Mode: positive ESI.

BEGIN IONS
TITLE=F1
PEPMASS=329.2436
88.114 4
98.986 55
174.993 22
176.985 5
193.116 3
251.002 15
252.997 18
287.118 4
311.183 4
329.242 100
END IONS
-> Unknown. Observed at 185 s.

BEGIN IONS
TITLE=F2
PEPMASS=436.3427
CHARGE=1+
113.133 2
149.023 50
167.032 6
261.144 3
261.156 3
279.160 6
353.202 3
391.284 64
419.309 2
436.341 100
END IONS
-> Likely formula C26H42O4 ([M+NH4]+, ion C26H46NO4+). Likely class: Benzene and substituted derivatives. Observed at 204 s.
Assigned peaks: m/z 149.023 C8H5O3+; m/z 279.160 C16H23O4+; m/z 391.284 C24H39O4+; m/z 436.341 C26H46NO4+ precursor

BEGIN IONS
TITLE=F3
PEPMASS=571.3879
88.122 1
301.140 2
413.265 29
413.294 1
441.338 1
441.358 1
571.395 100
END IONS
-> No confident match or formula. Observed at 253 s.

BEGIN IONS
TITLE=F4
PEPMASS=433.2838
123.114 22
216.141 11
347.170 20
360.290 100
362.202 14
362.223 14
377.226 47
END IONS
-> No confident match or formula. Observed at 159 s.

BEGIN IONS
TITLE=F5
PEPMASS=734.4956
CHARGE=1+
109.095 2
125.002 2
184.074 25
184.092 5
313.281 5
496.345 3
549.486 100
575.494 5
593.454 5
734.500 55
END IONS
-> Lipid: PS 32:1 (C38H72NO10P, [M+H]+). Observed at 304 s.
Assigned peaks: m/z 549.486 C35H65O4+; m/z 593.454 C32H66O7P+; m/z 734.500 C38H73NO10P+ precursor

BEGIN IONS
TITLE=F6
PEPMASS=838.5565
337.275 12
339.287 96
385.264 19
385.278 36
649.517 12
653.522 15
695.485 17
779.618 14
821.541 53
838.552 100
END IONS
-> Unassigned. Observed at 299 s.

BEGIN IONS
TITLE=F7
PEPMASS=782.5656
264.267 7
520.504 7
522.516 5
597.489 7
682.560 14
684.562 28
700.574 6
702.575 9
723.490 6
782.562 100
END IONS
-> Unknown. Observed at 289 s.

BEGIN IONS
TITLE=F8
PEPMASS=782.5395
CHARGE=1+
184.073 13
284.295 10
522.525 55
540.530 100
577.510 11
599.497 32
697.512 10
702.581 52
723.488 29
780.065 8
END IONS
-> Composition C40H80NO11S+; not identified further. Likely class: Sphingolipids. Observed at 304 s.
Assigned peaks: m/z 184.073 C9H12O4+•; m/z 284.295 C18H38NO+; m/z 522.525 C34H68NO2+

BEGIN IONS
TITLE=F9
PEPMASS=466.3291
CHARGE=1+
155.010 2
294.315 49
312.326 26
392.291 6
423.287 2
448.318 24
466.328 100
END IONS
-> Composition C23H49NO6P+; not identified further. Likely class: Glycerophospholipids. Observed at 170 s.
Assigned peaks: m/z 294.315 C20H40N+; m/z 312.326 C20H42NO+; m/z 392.291 C20H43NO4P+; m/z 423.287 C21H44O6P+; m/z 448.318 C23H47NO5P+; m/z 466.328 C23H49NO6P+ precursor

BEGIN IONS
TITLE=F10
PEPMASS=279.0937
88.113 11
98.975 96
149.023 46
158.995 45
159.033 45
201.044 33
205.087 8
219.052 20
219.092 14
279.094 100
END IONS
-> No confident match or formula. Observed at 162 s.

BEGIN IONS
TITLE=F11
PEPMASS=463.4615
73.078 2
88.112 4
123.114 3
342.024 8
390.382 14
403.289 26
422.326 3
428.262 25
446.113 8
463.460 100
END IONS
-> Unknown. Observed at 273 s.

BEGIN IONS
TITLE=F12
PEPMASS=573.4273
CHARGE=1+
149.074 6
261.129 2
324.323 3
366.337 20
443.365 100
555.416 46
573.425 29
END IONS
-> Likely formula C31H60N2O5S ([M+H]+, ion C31H61N2O5S+). Observed at 296 s.
Chance of each structure for C31H60N2O5S [M+H]+: CCCCCCCCCCCCCCCCCCCC(=O)SCCNC(=O)CCNC(=O)C(O)C(C)(C)CO (in silico) 0.21; none of these 0.79
Assigned peaks: m/z 149.074 C5H13N2OS+; m/z 366.337 C23H44NO2+; m/z 555.416 C31H59N2O4S+; m/z 573.425 C31H61N2O5S+ precursor

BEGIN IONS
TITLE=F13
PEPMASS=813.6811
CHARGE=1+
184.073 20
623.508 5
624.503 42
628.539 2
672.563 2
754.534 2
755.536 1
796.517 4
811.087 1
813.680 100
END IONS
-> [M+H]+ of SM 42:2;O2, C47H93N2O6P. Observed at 307 s.
Assigned peaks: m/z 184.073 C5H15NO4P+; m/z 623.508 C33H72N2O6P+; m/z 624.503 C36H69N2O4P+•; m/z 813.680 C47H94N2O6P+ precursor

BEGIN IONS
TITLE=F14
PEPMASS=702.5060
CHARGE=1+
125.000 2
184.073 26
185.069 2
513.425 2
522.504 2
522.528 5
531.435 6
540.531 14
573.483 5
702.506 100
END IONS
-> [M+H]+ of PC 30:2, C38H72NO8P (rule-based lipid annotation). Observed at 303 s.
Assigned peaks: m/z 125.000 C2H6O4P+; m/z 184.073 C5H15NO4P+; m/z 522.504 C37H64N+; m/z 540.531 C34H70NO3+; m/z 702.506 C38H73NO8P+ precursor

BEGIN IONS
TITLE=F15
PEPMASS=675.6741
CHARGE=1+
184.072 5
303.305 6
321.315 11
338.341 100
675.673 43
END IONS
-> Composition C44H87N2O2+; not identified further. Likely class: Fatty Acyls. Observed at 271 s.
Assigned peaks: m/z 303.305 C22H39+; m/z 321.315 C22H41O+; m/z 338.341 C22H44NO+; m/z 675.673 C44H87N2O2+ precursor

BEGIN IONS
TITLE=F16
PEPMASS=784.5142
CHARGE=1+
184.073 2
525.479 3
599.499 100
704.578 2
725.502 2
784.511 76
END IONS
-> PS 36:4, C42H74NO10P, [M+H]+; phosphatidylserine by its class-specific fragments. Observed at 297 s.
Assigned peaks: m/z 599.499 C39H67O4+; m/z 784.511 C42H75NO10P+ precursor

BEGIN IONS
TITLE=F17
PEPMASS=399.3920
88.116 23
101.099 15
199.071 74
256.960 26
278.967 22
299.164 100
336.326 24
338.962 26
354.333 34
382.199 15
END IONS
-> No confident match or formula. Observed at 159 s.

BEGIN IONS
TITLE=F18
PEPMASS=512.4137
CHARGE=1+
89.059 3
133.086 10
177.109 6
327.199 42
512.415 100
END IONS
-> Likely formula C26H54O8 ([M+NH4]+, ion C26H58NO8+). Likely class: Organooxygen compounds. Observed at 276 s.
Chance of each structure for C26H54O8 [M+NH4]+: Dodecylheptaglycol, CCCCCCCCCCCCOCCOCCOCCOCCOCCOCCOCCO 0.14; CCCCCCCCCCC(C)OCCOCCOCCOCCOCCOCCOCCO (in silico) 0.07; CCCCCCCC(CCCC)OCCOCCOCCOCCOCCOCCOCCO 0.06; none of these 0.73
Assigned peaks: m/z 89.059 C4H9O2+; m/z 133.086 C6H13O3+; m/z 327.199 C14H31O8+; m/z 512.415 C26H58NO8+ precursor

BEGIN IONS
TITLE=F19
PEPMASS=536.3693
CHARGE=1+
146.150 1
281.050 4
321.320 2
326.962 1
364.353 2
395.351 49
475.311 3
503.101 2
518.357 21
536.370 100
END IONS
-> [M+H]+ of LPE 22:1, C27H54NO7P (rule-based lipid annotation). Observed at 210 s.
Assigned peaks: m/z 395.351 C25H47O3+; m/z 518.357 C27H53NO6P+; m/z 536.370 C27H55NO7P+ precursor

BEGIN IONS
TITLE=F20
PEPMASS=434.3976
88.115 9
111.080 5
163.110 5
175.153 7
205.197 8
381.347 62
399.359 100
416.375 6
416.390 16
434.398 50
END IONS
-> Not annotated. Observed at 298 s.

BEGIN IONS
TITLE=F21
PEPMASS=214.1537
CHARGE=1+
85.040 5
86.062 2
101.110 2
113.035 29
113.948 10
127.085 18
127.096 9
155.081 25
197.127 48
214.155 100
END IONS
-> Ion formula probably C10H20N3O2+. Observed at 259 s.
Assigned peaks: m/z 85.040 C3H5N2O+; m/z 113.035 C4H5N2O2+; m/z 155.081 C7H11N2O2+; m/z 197.127 C10H17N2O2+; m/z 214.155 C10H20N3O2+ precursor

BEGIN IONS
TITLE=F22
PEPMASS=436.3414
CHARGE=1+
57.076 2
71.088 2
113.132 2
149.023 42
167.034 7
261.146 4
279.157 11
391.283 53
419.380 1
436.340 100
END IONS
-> Likely formula C26H42O4 ([M+NH4]+, ion C26H46NO4+). Likely class: Benzene and substituted derivatives. Observed at 235 s.
Assigned peaks: m/z 113.132 C8H17+; m/z 149.023 C8H5O3+; m/z 167.034 C8H7O4+; m/z 279.157 C16H23O4+; m/z 391.283 C24H39O4+; m/z 436.340 C26H46NO4+ precursor

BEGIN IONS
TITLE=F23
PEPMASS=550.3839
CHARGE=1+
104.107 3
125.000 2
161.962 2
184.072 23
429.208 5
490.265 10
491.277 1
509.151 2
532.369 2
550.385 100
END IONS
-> lysophosphatidylcholine; LPC 20:1; C28H56NO7P; [M+H]+. Observed at 145 s.
Assigned peaks: m/z 104.107 C5H14NO+; m/z 125.000 C2H6O4P+; m/z 184.072 C5H15NO4P+; m/z 550.385 C28H57NO7P+ precursor

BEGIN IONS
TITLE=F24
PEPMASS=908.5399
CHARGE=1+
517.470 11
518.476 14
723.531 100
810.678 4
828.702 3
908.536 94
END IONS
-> Level 3: PS 46:12 | C52H78NO10P | [M+H]+. Observed at 302 s.
Assigned peaks: m/z 518.476 C30H64NO5+; m/z 908.536 C52H79NO10P+ precursor

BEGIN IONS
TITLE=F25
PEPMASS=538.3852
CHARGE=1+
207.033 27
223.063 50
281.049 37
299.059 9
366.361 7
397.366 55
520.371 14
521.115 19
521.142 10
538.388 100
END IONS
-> Lipid: LPE 22:0 (C27H56NO7P, [M+H]+). Branching and the place of the chain on the backbone are not determined. Observed at 263 s.
Assigned peaks: m/z 397.366 C25H49O3+; m/z 538.388 C27H57NO7P+ precursor

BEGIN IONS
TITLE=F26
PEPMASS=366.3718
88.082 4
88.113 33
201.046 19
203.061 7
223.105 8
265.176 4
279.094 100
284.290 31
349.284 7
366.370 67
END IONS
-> No confident match or formula. Observed at 308 s.

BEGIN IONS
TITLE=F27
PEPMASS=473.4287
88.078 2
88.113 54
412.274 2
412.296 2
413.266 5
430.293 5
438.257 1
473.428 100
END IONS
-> Not annotated. Observed at 176 s.

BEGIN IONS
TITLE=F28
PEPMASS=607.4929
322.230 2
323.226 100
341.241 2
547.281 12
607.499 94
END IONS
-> Not annotated. Observed at 192 s.

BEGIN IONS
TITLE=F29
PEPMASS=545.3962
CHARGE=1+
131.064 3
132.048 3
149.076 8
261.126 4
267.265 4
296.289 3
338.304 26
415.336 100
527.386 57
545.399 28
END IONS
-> Likely formula C29H56N2O5S ([M+H]+, ion C29H57N2O5S+). Likely class: Fatty Acyls. Observed at 242 s.
Chance of each structure for C29H56N2O5S [M+H]+: CCCCCCCCCCCCCCCCCC(=O)SCCNC(=O)CCNC(=O)C(O)C(C)(C)CO (in silico) 0.17; none of these 0.83
Assigned peaks: m/z 338.304 C21H40NO2+; m/z 415.336 C23H47N2O2S+; m/z 527.386 C29H55N2O4S+; m/z 545.399 C29H57N2O5S+ precursor

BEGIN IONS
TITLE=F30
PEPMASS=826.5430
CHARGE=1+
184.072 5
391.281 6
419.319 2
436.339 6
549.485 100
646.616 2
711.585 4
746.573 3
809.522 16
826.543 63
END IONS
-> phosphatidylinositol; PI 32:1; C41H77O13P; [M+NH4]+. Observed at 299 s.
Assigned peaks: m/z 549.485 C35H65O4+; m/z 809.522 C41H78O13P+; m/z 826.543 C41H81NO13P+ precursor

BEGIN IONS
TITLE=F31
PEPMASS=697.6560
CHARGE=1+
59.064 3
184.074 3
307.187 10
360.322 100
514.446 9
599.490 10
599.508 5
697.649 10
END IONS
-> Composition C44H86N2NaO2+; not identified further. Another ion of the same compound would help confirm this. Observed at 274 s.
Assigned peaks: m/z 360.322 C22H43NNaO+

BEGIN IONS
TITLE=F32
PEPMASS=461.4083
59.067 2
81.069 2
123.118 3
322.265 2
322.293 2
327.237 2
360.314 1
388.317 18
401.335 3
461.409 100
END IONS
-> Unassigned. Observed at 220 s.

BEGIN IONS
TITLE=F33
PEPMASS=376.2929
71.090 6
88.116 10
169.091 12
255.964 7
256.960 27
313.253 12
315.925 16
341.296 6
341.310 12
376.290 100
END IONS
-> No confident match or formula. Observed at 273 s.

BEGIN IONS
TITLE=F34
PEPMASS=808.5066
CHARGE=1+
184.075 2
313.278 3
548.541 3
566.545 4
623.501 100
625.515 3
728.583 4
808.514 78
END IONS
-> [M+H]+ of PS 38:6, C44H74NO10P (rule-based lipid annotation). Observed at 307 s.

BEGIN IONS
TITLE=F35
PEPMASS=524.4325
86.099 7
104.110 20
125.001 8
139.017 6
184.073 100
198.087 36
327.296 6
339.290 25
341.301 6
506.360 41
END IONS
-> Unknown. Observed at 179 s.

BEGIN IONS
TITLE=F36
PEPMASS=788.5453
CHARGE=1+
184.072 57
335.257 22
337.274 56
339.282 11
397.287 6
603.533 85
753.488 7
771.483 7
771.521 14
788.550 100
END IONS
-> phosphatidylserine; PS 36:2; C42H78NO10P; [M+H]+. Sum composition; the individual chains are not resolved. Observed at 281 s.
Assigned peaks: m/z 335.257 C21H35O3+; m/z 337.274 C21H37O3+; m/z 603.533 C39H71O4+; m/z 771.521 C42H76O10P+; m/z 788.550 C42H79NO10P+ precursor

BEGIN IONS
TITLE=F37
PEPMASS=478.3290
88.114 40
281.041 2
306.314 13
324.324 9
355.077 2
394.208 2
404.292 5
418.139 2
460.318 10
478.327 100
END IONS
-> Unassigned. Observed at 155 s.

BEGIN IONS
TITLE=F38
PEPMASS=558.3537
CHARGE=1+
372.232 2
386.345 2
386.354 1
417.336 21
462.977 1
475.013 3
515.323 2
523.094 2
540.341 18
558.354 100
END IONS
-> Level 3: LPE 24:4 | C29H52NO7P | [M+H]+. Observed at 156 s.
Assigned peaks: m/z 372.232 C19H35NO4P+; m/z 417.336 C27H45O3+; m/z 558.354 C29H53NO7P+ precursor

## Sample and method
Species: Mus musculus
Enos background: +/+
Genotype: db/m
Health: control
Material: sciatic nerve
Data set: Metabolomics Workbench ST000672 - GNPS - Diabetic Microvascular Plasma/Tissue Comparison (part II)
